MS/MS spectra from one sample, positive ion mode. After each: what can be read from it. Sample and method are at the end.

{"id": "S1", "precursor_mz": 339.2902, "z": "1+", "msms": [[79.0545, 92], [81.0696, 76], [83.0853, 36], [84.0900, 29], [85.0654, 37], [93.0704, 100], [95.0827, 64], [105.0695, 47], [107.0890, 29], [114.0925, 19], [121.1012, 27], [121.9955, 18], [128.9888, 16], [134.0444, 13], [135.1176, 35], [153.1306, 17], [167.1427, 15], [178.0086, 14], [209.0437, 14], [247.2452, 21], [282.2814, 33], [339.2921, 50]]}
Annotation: Ion formula C21H39O3+; adduct and structure open. Observed at 3.7 min.
Peak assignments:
339.2921 = C21H39O3+ (precursor)
167.1427 = C11H19O+
135.1176 = C10H15+
121.1012 = C9H13+
105.0695 = C8H9+
93.0704 = C7H9+
85.0654 = C5H9O+
83.0853 = C6H11+
81.0696 = C6H9+
79.0545 = C6H7+

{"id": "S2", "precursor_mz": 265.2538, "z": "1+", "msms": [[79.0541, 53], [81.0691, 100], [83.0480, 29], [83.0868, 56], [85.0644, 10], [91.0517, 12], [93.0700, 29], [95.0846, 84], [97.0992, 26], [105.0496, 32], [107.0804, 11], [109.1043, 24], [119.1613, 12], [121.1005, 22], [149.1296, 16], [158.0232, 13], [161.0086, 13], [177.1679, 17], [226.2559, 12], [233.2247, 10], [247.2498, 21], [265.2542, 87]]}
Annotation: Ion formula C18H33O+; adduct and structure open. May be an in-source fragment. Observed at 3.8 min.
Peak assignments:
265.2542 = C18H33O+ (precursor)
233.2247 = C17H29+
121.1005 = C9H13+
95.0846 = C7H11+
93.0700 = C7H9+
85.0644 = C5H9O+
83.0868 = C6H11+
83.0480 = C5H7O+
81.0691 = C6H9+
79.0541 = C6H7+

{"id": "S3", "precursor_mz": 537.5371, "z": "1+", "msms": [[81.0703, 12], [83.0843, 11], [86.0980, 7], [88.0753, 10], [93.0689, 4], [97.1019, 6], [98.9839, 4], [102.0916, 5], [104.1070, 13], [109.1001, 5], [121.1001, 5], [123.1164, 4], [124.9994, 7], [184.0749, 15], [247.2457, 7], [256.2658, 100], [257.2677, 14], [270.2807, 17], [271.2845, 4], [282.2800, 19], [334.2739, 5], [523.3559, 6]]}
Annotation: Ion formula C34H69N2O2+; adduct and structure open. Observed at 3.8 min.
Peak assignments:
282.2800 = C18H36NO+
270.2807 = C17H36NO+
256.2658 = C16H34NO+
121.1001 = C9H13+
109.1001 = C8H13+
104.1070 = C5H14NO+
102.0916 = C5H12NO+
97.1019 = C7H13+
88.0753 = C4H10NO+
86.0980 = C5H12N+
83.0843 = C6H11+
81.0703 = C6H9+

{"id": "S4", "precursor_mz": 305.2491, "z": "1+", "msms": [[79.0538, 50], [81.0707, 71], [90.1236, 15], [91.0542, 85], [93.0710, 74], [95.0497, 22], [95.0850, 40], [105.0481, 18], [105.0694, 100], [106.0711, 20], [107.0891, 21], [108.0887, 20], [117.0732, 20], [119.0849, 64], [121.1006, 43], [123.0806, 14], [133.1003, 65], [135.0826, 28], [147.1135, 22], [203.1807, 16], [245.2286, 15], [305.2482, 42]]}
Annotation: Ion formula C20H33O2+; adduct and structure open. Observed at 3.8 min.
Peak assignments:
305.2482 = C20H33O2+ (precursor)
245.2286 = C18H29+
203.1807 = C15H23+
133.1003 = C10H13+
123.0806 = C8H11O+
121.1006 = C9H13+
119.0849 = C9H11+
105.0694 = C8H9+
95.0850 = C7H11+
95.0497 = C6H7O+
93.0710 = C7H9+
91.0542 = C7H7+
81.0707 = C6H9+
79.0538 = C6H7+

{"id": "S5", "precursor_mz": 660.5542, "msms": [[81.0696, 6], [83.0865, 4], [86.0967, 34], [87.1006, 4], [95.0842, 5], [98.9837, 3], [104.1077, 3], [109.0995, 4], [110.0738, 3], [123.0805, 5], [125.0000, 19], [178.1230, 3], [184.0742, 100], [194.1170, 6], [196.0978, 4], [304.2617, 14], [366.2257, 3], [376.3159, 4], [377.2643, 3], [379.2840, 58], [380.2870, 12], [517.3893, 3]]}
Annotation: No confident match or formula. Observed at 3.8 min.

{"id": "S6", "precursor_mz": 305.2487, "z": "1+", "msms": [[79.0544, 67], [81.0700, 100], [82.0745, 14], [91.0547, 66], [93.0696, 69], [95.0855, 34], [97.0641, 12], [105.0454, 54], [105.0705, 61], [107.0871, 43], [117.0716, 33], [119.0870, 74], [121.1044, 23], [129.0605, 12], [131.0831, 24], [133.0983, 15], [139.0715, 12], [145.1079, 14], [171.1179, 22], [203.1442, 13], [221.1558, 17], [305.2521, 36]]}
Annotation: Ion formula C20H33O2+; adduct and structure open. Observed at 3.9 min.
Peak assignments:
221.1558 = C14H21O2+
203.1442 = C14H19O+
119.0870 = C9H11+
117.0716 = C9H9+
107.0871 = C8H11+
105.0705 = C8H9+
97.0641 = C6H9O+
95.0855 = C7H11+
93.0696 = C7H9+
91.0547 = C7H7+
81.0700 = C6H9+
79.0544 = C6H7+

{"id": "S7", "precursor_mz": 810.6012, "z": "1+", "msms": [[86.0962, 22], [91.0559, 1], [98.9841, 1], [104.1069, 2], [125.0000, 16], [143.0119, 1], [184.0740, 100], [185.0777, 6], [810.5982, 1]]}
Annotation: [M+H]+ of PC 38:4, C46H84NO8P (rule-based lipid annotation). Observed at 3.9 min.
Peak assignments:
810.5982 = C46H85NO8P+ (precursor)
86.0962 = C5H12N+

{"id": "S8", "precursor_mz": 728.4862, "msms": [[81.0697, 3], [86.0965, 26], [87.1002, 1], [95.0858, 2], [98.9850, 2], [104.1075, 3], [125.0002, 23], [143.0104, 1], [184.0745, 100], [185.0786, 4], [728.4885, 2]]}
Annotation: No annotation. Observed at 4.0 min.

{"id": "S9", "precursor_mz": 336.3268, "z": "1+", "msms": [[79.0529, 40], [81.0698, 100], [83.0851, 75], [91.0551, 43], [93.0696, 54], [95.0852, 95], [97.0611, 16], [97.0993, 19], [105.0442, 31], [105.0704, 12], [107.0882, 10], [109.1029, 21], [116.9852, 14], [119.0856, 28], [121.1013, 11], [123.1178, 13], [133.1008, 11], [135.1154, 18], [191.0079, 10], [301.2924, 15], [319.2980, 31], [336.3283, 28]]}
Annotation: Tentative composition C22H42NO+. Observed at 4.3 min.
Peak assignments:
336.3283 = C22H42NO+ (precursor)
319.2980 = C22H39O+
301.2924 = C22H37+
135.1154 = C10H15+
133.1008 = C10H13+
123.1178 = C9H15+
121.1013 = C9H13+
119.0856 = C9H11+
109.1029 = C8H13+
105.0704 = C8H9+
95.0852 = C7H11+
93.0696 = C7H9+
91.0551 = C7H7+
83.0851 = C6H11+
81.0698 = C6H9+
79.0529 = C6H7+

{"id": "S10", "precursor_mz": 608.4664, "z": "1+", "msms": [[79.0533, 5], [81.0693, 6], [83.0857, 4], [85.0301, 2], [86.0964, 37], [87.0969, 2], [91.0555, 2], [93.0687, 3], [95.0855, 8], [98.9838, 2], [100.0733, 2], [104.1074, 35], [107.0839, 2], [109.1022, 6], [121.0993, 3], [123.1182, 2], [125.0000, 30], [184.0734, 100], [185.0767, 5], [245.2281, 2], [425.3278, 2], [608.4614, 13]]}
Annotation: Lipid: LPC 24:0 (C32H66NO7P, [M+H]+). Observed at 4.4 min.
Peak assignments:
608.4614 = C32H67NO7P+ (precursor)
109.1022 = C8H13+
104.1074 = C5H14NO+
95.0855 = C7H11+
86.0964 = C5H12N+
83.0857 = C6H11+
81.0693 = C6H9+
79.0533 = C6H7+

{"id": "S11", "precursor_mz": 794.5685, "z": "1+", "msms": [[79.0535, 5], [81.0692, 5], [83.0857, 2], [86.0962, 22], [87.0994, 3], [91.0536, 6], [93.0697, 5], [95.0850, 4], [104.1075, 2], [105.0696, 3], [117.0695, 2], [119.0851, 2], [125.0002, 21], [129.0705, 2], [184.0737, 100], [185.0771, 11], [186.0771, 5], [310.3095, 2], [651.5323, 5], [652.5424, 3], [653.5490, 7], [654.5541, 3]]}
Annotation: Ion formula C45H81NO8P+; adduct and structure open. Class: Glycerophospholipids. Observed at 4.4 min.
Peak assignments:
95.0850 = C7H11+
93.0697 = C7H9+
91.0536 = C7H7+
86.0962 = C5H12N+
81.0692 = C6H9+
79.0535 = C6H7+

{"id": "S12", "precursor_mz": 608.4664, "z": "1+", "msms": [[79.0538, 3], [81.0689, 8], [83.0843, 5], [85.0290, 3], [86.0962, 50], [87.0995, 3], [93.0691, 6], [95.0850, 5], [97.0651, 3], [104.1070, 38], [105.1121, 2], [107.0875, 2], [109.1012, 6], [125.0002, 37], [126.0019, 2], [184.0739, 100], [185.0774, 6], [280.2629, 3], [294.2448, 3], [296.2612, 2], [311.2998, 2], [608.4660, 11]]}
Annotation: lysophosphatidylcholine; LPC 24:0; C32H66NO7P; [M+H]+. Branching and the place of the chain on the backbone are not determined. Observed at 4.4 min.
Peak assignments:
608.4660 = C32H67NO7P+ (precursor)
109.1012 = C8H13+
104.1070 = C5H14NO+
95.0850 = C7H11+
93.0691 = C7H9+
86.0962 = C5H12N+
83.0843 = C6H11+
81.0689 = C6H9+

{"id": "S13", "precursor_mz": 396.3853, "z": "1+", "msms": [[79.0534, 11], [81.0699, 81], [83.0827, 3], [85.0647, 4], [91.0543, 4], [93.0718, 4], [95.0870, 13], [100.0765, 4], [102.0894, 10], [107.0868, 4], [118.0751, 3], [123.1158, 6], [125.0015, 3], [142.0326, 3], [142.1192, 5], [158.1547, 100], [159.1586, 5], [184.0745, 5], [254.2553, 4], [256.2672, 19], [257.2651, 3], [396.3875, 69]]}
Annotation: Tentative composition C25H50NO2+. Observed at 4.5 min.
Peak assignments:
396.3875 = C25H50NO2+ (precursor)
158.1547 = C9H20NO+
123.1158 = C9H15+
107.0868 = C8H11+
100.0765 = C5H10NO+
95.0870 = C7H11+
91.0543 = C7H7+
85.0647 = C5H9O+
81.0699 = C6H9+
79.0534 = C6H7+

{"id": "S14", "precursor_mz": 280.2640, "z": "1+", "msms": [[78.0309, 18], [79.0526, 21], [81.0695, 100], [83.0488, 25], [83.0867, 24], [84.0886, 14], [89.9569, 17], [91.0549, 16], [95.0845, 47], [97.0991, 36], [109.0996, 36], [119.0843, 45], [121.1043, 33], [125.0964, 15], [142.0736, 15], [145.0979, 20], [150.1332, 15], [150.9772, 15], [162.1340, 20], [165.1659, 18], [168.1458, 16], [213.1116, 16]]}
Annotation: Ion formula C18H34NO+; adduct and structure open. Observed at 4.6 min.
Peak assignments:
125.0964 = C8H13O+
119.0843 = C9H11+
109.0996 = C8H13+
95.0845 = C7H11+
91.0549 = C7H7+
83.0867 = C6H11+
83.0488 = C5H7O+
81.0695 = C6H9+
79.0526 = C6H7+

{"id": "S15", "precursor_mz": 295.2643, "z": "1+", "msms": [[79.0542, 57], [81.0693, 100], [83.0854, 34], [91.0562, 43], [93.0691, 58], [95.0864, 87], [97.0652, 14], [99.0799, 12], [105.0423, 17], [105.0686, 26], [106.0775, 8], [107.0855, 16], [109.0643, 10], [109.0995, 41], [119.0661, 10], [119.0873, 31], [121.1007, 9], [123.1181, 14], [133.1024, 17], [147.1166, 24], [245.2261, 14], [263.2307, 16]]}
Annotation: Ion formula C19H35O2+; adduct and structure open. Observed at 4.7 min.
Peak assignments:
245.2261 = C18H29+
147.1166 = C11H15+
133.1024 = C10H13+
123.1181 = C9H15+
121.1007 = C9H13+
119.0873 = C9H11+
109.0995 = C8H13+
109.0643 = C7H9O+
107.0855 = C8H11+
105.0686 = C8H9+
99.0799 = C6H11O+
97.0652 = C6H9O+
95.0864 = C7H11+
93.0691 = C7H9+
83.0854 = C6H11+
81.0693 = C6H9+
79.0542 = C6H7+

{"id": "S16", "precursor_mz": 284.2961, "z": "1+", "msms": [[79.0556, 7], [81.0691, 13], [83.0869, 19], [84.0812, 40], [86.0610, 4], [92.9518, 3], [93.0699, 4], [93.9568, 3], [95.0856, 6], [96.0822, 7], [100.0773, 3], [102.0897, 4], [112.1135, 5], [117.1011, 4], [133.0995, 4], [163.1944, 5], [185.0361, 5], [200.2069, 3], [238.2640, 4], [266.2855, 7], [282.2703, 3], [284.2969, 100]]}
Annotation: C18H38NO+; most likely C18H37NO as [M+H]+. No structure assigned. Observed at 4.8 min.
Peak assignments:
284.2969 = C18H38NO+ (precursor)
266.2855 = C18H36N+
112.1135 = C7H14N+
102.0897 = C5H12NO+
100.0773 = C5H10NO+
96.0822 = C6H10N+
95.0856 = C7H11+
93.0699 = C7H9+
86.0610 = C4H8NO+
84.0812 = C5H10N+
83.0869 = C6H11+
81.0691 = C6H9+
79.0556 = C6H7+

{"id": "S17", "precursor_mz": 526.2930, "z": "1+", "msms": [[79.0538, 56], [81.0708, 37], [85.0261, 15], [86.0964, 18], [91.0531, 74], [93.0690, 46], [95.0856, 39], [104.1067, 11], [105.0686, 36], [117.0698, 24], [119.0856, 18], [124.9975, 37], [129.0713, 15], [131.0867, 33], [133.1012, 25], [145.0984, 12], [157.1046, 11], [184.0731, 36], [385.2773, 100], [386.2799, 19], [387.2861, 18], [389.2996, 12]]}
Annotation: Ion formula C27H45NO7P+; adduct and structure open. Class: Glycerophospholipids. Observed at 5.0 min.
Peak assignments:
387.2861 = C25H39O3+
385.2773 = C25H37O3+
133.1012 = C10H13+
131.0867 = C10H11+
129.0713 = C10H9+
119.0856 = C9H11+
117.0698 = C9H9+
105.0686 = C8H9+
104.1067 = C5H14NO+
95.0856 = C7H11+
93.0690 = C7H9+
91.0531 = C7H7+
86.0964 = C5H12N+
81.0708 = C6H9+
79.0538 = C6H7+

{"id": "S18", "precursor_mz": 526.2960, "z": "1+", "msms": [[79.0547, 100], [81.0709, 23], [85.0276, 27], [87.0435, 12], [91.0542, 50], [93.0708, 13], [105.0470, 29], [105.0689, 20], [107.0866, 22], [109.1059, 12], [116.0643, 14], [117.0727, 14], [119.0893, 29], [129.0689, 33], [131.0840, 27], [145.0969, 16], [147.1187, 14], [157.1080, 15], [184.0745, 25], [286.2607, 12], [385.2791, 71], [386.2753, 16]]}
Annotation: Ion formula C27H45NO7P+; adduct and structure open. Class: Glycerophospholipids. Observed at 5.1 min.
Peak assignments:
147.1187 = C11H15+
131.0840 = C10H11+
129.0689 = C10H9+
107.0866 = C8H11+
105.0689 = C8H9+
93.0708 = C7H9+
91.0542 = C7H7+
87.0435 = C4H7O2+
85.0276 = C4H5O2+
81.0709 = C6H9+
79.0547 = C6H7+

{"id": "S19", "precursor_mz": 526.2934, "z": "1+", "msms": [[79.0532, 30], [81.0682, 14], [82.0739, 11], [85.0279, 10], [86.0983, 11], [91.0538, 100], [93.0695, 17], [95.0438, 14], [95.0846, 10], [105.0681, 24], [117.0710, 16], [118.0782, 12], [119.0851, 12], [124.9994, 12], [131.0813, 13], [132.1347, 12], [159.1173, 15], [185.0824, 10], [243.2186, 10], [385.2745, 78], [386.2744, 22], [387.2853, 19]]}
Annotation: Ion formula C27H45NO7P+; adduct and structure open. Class: Glycerophospholipids. Observed at 5.1 min.
Peak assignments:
385.2745 = C25H37O3+
185.0824 = C9H13O4+
159.1173 = C12H15+
119.0851 = C9H11+
117.0710 = C9H9+
105.0681 = C8H9+
95.0846 = C7H11+
93.0695 = C7H9+
91.0538 = C7H7+
85.0279 = C4H5O2+
81.0682 = C6H9+
79.0532 = C6H7+

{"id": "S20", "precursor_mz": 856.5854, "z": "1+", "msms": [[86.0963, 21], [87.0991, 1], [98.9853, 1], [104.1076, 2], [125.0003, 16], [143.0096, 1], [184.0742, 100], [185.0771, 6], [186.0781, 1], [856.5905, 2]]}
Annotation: PC 42:9, C50H82NO8P, [M+H]+; phosphatidylcholine by its class-specific fragments. Only the total of carbons and double bonds is known. Observed at 5.3 min.
Peak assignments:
856.5905 = C50H83NO8P+ (precursor)
86.0963 = C5H12N+

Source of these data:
Organism or sample type: Mus musculus
Mass spectrometer: maXis
Study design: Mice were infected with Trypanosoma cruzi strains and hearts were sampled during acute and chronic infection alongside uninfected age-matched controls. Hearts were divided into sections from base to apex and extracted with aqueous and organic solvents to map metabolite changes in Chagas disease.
Health: uninfected control
Material: heart tissue
Study: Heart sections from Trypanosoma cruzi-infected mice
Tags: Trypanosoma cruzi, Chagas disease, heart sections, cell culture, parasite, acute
